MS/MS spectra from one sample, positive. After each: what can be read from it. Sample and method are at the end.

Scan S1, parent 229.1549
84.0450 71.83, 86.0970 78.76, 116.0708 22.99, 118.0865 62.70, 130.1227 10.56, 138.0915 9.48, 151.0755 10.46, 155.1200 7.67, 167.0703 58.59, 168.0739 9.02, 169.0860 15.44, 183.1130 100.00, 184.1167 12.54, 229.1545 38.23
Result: C11H21N2O3+; most likely C11H20N2O3 as [M+H]+. No structure assigned. Likely class: Carboxylic acids and derivatives. Elutes at 0.8 min.
Assigned peaks: m/z 229.1545 precursor; m/z 183.1130 C9H15N2O2+; m/z 169.0860 C9H13O3+; m/z 151.0755 C9H11O2+; m/z 138.0915 C8H12NO+; m/z 130.1227 C7H16NO+; m/z 118.0865 C5H12NO2+; m/z 116.0708 C5H10NO2+; m/z 86.0970 C5H12N+; m/z 84.0450 C4H6NO+

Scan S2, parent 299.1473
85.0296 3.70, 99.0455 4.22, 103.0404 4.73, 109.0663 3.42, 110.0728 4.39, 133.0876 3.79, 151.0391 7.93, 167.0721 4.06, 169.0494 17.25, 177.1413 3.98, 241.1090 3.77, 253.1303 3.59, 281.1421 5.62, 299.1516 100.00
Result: No annotation. Elutes at 0.7 min.

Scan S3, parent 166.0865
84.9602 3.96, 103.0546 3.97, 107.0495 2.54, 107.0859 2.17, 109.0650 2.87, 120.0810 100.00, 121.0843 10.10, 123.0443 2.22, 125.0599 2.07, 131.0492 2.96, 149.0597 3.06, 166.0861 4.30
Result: The ion is C9H12NO2+. Likely class: Carboxylic acids and derivatives. Elutes at 0.7 min.
Assigned peaks: m/z 166.0861 precursor; m/z 120.0810 C8H10N+

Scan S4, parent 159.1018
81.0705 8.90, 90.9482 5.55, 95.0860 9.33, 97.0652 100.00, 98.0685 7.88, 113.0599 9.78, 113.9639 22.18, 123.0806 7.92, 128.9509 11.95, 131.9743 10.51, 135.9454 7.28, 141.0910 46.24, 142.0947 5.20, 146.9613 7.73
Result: C8H15O3+; most likely C8H14O3 as [M+H]+. No structure assigned. Elutes at 0.8 min.
Assigned peaks: m/z 141.0910 C8H13O2+; m/z 113.0599 C6H9O2+; m/z 97.0652 C6H9O+; m/z 95.0860 C7H11+; m/z 81.0705 C6H9+

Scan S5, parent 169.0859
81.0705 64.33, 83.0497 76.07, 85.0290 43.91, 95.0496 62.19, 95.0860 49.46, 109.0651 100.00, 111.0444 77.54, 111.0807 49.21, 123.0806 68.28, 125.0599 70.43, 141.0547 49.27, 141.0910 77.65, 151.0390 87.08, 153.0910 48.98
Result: C9H13O3+; most likely C9H12O3 as [M+H]+. No structure assigned. Elutes at 0.7 min.
Assigned peaks: m/z 141.0910 C8H13O2+; m/z 141.0547 C7H9O3+; m/z 125.0599 C7H9O2+; m/z 111.0807 C7H11O+; m/z 111.0444 C6H7O2+; m/z 109.0651 C7H9O+; m/z 95.0860 C7H11+; m/z 95.0496 C6H7O+; m/z 85.0290 C4H5O2+; m/z 83.0497 C5H7O+; m/z 81.0705 C6H9+

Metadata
Sample origin: Homo sapiens
Instrument: Q Exactive
Preparation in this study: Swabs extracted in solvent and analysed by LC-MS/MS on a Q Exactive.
Area: left
Material: skin swab
Dataset: MS Group 3 through 3
Keywords: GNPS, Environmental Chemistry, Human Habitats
